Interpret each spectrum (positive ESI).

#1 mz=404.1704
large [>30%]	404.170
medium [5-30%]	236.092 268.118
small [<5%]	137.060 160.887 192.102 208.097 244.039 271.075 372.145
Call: Composition C21H26NO7+; not identified further. Estimated probability 0.99. RT 4.3 min.
Peak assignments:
- 192.102 C11H14NO2+
- 208.097 C11H14NO3+
- 236.092 C12H14NO4+
- 268.118 C13H18NO5+
- 271.075 C19H11O2+
- 372.145 C20H22NO6+
- 404.170 precursor

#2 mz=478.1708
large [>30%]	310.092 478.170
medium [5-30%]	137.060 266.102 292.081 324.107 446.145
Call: Formula only (level 4): ion C23H28NO10+; adduct uncertain. RT 4.3 min.
Peak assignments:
- 266.102 C13H16NO5+
- 292.081 C14H14NO6+
- 310.092 C14H16NO7+
- 324.107 C15H18NO7+
- 446.145 C22H24NO9+
- 478.170 precursor

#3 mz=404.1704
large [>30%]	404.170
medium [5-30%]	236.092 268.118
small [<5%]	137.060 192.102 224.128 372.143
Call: Composition C21H26NO7+; not identified further. Estimated probability 0.99. RT 4.2 min.
Peak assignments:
- 192.102 C11H14NO2+
- 224.128 C12H18NO3+
- 236.092 C12H14NO4+
- 268.118 C13H18NO5+
- 372.143 C20H22NO6+
- 404.170 precursor

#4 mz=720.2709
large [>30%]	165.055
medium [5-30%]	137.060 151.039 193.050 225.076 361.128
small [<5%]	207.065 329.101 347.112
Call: [M+NH4]+ of C31H42O18: Neonuezhenide, CC=C1C(OC2OC(CO)C(O)C(O)C2O)OC=C(C(=O)OC)C1CC(=O)OCC1OC(OCCc2ccc(O)c(O)c2)C(O)C(O)C1O, or an isomer much like it. Estimated probability 0.94. RT 4.3 min.
Peak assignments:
- 151.039 C8H7O3+
- 165.055 C9H9O3+
- 193.050 C10H9O4+
- 207.065 C11H11O4+
- 225.076 C11H13O5+
- 347.112 C18H19O7+
- 361.128 C19H21O7+
Possible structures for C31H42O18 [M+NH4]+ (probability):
- CC=C1C(OC2OC(CO)C(O)C(O)C2O)OC=C(C(=O)OC)C1CC(=O)OCCc1ccc(O)c(OC2OC(CO)C(O)C(O)C2O)c1: 15%
- CC=C1C(OC2OC(CO)C(O)C(O)C2O)OC=C(C(=O)OC)C1CC(=O)OCCc1ccc(OC2OC(CO)C(O)C(O)C2O)c(O)c1: 8%
- Neonuezhenide, CC=C1C(OC2OC(CO)C(O)C(O)C2O)OC=C(C(=O)OC)C1CC(=O)OCC1OC(OCCc2ccc(O)c(O)c2)C(O)C(O)C1O: 4%
- not listed: 73%

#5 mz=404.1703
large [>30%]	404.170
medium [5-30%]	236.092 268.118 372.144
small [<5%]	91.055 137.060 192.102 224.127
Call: Composition C21H26NO7+; not identified further. Estimated probability 0.99. RT 4.2 min.
Peak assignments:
- 91.055 C7H7+
- 192.102 C11H14NO2+
- 224.127 C12H18NO3+
- 236.092 C12H14NO4+
- 268.118 C13H18NO5+
- 372.144 C20H22NO6+
- 404.170 precursor

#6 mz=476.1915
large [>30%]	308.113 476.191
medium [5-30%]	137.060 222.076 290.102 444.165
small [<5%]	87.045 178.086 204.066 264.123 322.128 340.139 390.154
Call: Ion formula probably C24H30NO9+. Another ion of the same compound would help confirm this. Estimated probability 0.68. RT 4.2 min.
Peak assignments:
- 87.045 C4H7O2+
- 178.086 C10H12NO2+
- 222.076 C11H12NO4+
- 264.123 C14H18NO4+
- 290.102 C15H16NO5+
- 308.113 C15H18NO6+
- 322.128 C16H20NO6+
- 340.139 C16H22NO7+
- 444.165 C23H26NO8+
- 476.191 precursor

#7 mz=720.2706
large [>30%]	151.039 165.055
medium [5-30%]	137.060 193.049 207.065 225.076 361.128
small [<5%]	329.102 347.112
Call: Level 3: C31H42O18 | [M+NH4]+ | Neonuezhenide or isomer | c1(O)cc(CCOC2OC(COC(=O)CC3C(C(=O)OC)=COC(OC4OC(CO)C(O)C(O)C4O)C3=CC)C(O)C(O)C2O)ccc1O. RT 4.2 min.
Peak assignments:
- 151.039 C8H7O3+
- 165.055 C9H9O3+
- 193.049 C10H9O4+
- 207.065 C11H11O4+
- 225.076 C11H13O5+

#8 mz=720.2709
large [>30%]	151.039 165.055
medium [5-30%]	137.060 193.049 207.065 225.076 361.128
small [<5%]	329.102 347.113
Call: [M+NH4]+ of C31H42O18: Neonuezhenide, CC=C1C(OC2OC(CO)C(O)C(O)C2O)OC=C(C(=O)OC)C1CC(=O)OCC1OC(OCCc2ccc(O)c(O)c2)C(O)C(O)C1O, or an isomer much like it. Estimated probability 0.94. RT 4.2 min.
Peak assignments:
- 151.039 C8H7O3+
- 165.055 C9H9O3+
- 193.049 C10H9O4+
- 207.065 C11H11O4+
- 225.076 C11H13O5+
- 347.113 C18H19O7+
- 361.128 C19H21O7+
Possible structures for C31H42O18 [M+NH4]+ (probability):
- CC=C1C(OC2OC(CO)C(O)C(O)C2O)OC=C(C(=O)OC)C1CC(=O)OCCc1ccc(O)c(OC2OC(CO)C(O)C(O)C2O)c1: 15%
- CC=C1C(OC2OC(CO)C(O)C(O)C2O)OC=C(C(=O)OC)C1CC(=O)OCCc1ccc(OC2OC(CO)C(O)C(O)C2O)c(O)c1: 8%
- Neonuezhenide, CC=C1C(OC2OC(CO)C(O)C(O)C2O)OC=C(C(=O)OC)C1CC(=O)OCC1OC(OCCc2ccc(O)c(O)c2)C(O)C(O)C1O: 4%
- not listed: 73%

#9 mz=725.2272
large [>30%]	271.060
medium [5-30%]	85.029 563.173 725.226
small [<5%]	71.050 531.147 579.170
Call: [M+H]+ of Ligustroflavone (C33H40O18); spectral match. C1(O)C(O)C(C)OC(OCC2OC(Oc3cc(O)c4c(=O)cc(-c5ccc(O)cc5)oc4c3)C(OC3OC(C)C(O)C(O)C3O)C(O)C2O)C1O No standard was run, so an isomer is possible. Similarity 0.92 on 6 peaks. RT 4.2 min.
Peak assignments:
- 71.050 C4H7O+
- 85.029 C4H5O2+
- 271.060 C15H11O5+
- 579.170 C27H31O14+
- 725.226 precursor

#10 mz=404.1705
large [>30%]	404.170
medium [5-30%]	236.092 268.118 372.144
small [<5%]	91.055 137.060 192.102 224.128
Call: Composition C21H26NO7+; not identified further. Estimated probability 0.99. RT 4.2 min.
Peak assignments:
- 91.055 C7H7+
- 192.102 C11H14NO2+
- 224.128 C12H18NO3+
- 236.092 C12H14NO4+
- 268.118 C13H18NO5+
- 372.144 C20H22NO6+
- 404.170 precursor

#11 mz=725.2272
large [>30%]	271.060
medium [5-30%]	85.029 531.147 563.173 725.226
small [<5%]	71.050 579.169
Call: [M+H]+, C33H40O18, CC1OC(OCC2OC(Oc3cc(O)c4c(=O)cc(-c5ccc(O)cc5)oc4c3)C(OC3OC(C)C(O)C(O)C3O)C(O)C2O)C(O)C(O)C1O, Ligustroflavone [level 2] A positional isomer or stereoisomer could give the same spectrum. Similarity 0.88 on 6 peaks. RT 4.2 min.
Peak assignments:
- 71.050 C4H7O+
- 85.029 C4H5O2+
- 271.060 C15H11O5+
- 579.169 C27H31O14+
- 725.226 precursor

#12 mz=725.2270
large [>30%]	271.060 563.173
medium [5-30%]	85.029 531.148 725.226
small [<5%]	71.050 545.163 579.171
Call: [M+H]+ of C33H40O18: Ligustroflavone, CC1OC(OCC2OC(Oc3cc(O)c4c(=O)cc(-c5ccc(O)cc5)oc4c3)C(OC3OC(C)C(O)C(O)C3O)C(O)C2O)C(O)C(O)C1O, or an isomer much like it. Likely class: Flavonoids. Estimated probability 0.90. RT 4.3 min.
Peak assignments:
- 85.029 C4H5O2+
- 271.060 C15H11O5+
- 531.148 C26H27O12+
- 579.171 C27H31O14+
- 725.226 precursor
Possible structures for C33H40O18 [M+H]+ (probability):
- Ligustroflavone, CC1OC(OCC2OC(Oc3cc(O)c4c(=O)cc(-c5ccc(O)cc5)oc4c3)C(OC3OC(C)C(O)C(O)C3O)C(O)C2O)C(O)C(O)C1O: 24%
- not listed: 76%

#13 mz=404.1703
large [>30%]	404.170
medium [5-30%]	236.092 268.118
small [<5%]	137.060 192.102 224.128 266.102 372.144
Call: Composition C21H26NO7+; not identified further. Estimated probability 0.99. RT 4.2 min.
Peak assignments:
- 192.102 C11H14NO2+
- 224.128 C12H18NO3+
- 236.092 C12H14NO4+
- 266.102 C13H16NO5+
- 268.118 C13H18NO5+
- 372.144 C20H22NO6+
- 404.170 precursor

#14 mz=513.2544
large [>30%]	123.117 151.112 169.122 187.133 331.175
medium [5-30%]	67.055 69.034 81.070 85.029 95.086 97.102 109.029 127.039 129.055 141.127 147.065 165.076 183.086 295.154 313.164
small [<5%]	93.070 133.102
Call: C22H41O13+; most likely C22H40O13 as [M+H]+. No structure assigned. Estimated probability 0.95. RT 4.3 min.
Peak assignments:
- 67.055 C5H7+
- 69.034 C4H5O+
- 81.070 C6H9+
- 85.029 C4H5O2+
- 93.070 C7H9+
- 95.086 C7H11+
- 97.102 C7H13+
- 109.029 C6H5O2+
- 123.117 C9H15+
- 127.039 C6H7O3+
- 129.055 C6H9O3+
- 133.102 C10H13+
- 141.127 C9H17O+
- 147.065 C6H11O4+
- 151.112 C10H15O+
- 165.076 C6H13O5+
- 169.122 C10H17O2+
- 183.086 C6H15O6+
- 187.133 C10H19O3+
- 331.175 C16H27O7+

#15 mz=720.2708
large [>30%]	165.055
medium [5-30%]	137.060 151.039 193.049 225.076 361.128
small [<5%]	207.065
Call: [M+NH4]+ of C31H42O18. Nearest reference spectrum Neonuezhenide, C1(OC2OC=C(C(=O)OC)C(CC(=O)OCC3OC(OCCc4ccc(O)c(O)c4)C(O)C(O)C3O)C2=CC)OC(CO)C(O)C(O)C1O; the fit is partial, so an isomer is as likely. RT 4.2 min.
Peak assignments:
- 151.039 C8H7O3+
- 165.055 C9H9O3+
- 193.049 C10H9O4+
- 207.065 C11H11O4+
- 225.076 C11H13O5+

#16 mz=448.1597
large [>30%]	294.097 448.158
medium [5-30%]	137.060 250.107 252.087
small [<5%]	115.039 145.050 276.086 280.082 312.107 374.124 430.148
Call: Composition C22H26NO9+; not identified further. Estimated probability 0.93. RT 4.1 min.
Peak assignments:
- 115.039 C5H7O3+
- 145.050 C6H9O4+
- 250.107 C13H16NO4+
- 252.087 C12H14NO5+
- 276.086 C14H14NO5+
- 294.097 C14H16NO6+
- 312.107 C14H18NO7+
- 374.124 C19H20NO7+
- 448.158 precursor

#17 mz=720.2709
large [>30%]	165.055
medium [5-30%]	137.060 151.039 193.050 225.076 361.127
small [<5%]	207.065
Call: [M+NH4]+ of C31H42O18. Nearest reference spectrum Neonuezhenide, CC=C1C(OC2OC(CO)C(O)C(O)C2O)OC=C(C(=O)OC)C1CC(=O)OCC1OC(OCCc2ccc(O)c(O)c2)C(O)C(O)C1O; the fit is partial, so an isomer is as likely. RT 4.3 min.
Peak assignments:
- 151.039 C8H7O3+
- 165.055 C9H9O3+
- 193.050 C10H9O4+
- 207.065 C11H11O4+
- 225.076 C11H13O5+

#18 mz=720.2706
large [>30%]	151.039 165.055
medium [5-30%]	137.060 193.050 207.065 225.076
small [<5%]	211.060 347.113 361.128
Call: [M+NH4]+ of C31H42O18. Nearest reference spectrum Neonuezhenide, CC=C1C(OC2OC(CO)C(O)C(O)C2O)OC=C(C(=O)OC)C1CC(=O)OCC1OC(OCCc2ccc(O)c(O)c2)C(O)C(O)C1O; the fit is partial, so an isomer is as likely. RT 4.2 min.
Peak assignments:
- 151.039 C8H7O3+
- 165.055 C9H9O3+
- 193.050 C10H9O4+
- 207.065 C11H11O4+
- 211.060 C10H11O5+
- 225.076 C11H13O5+

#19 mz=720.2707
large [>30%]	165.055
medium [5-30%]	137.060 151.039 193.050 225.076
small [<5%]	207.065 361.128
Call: C31H42O18, [M+NH4]+: Neonuezhenide or an isomer (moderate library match). CC=C1C(OC2OC(CO)C(O)C(O)C2O)OC=C(C(=O)OC)C1CC(=O)OCC1OC(OCCc2ccc(O)c(O)c2)C(O)C(O)C1O. RT 4.1 min.
Peak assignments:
- 151.039 C8H7O3+
- 165.055 C9H9O3+
- 193.050 C10H9O4+
- 207.065 C11H11O4+
- 225.076 C11H13O5+

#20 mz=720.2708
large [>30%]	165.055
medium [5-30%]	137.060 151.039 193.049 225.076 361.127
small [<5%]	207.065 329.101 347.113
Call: C31H42O18, [M+NH4]+: Neonuezhenide or an isomer (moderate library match). CC=C1C(OC2OC(CO)C(O)C(O)C2O)OC=C(C(=O)OC)C1CC(=O)OCC1OC(OCCc2ccc(O)c(O)c2)C(O)C(O)C1O. RT 4.2 min.
Peak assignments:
- 151.039 C8H7O3+
- 165.055 C9H9O3+
- 193.049 C10H9O4+
- 207.065 C11H11O4+
- 225.076 C11H13O5+

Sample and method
Sample origin: Olea europaea
Acquired on: Orbitrap Fusion
Setting: botanical garden, adult live plants
Material: leaf
Study: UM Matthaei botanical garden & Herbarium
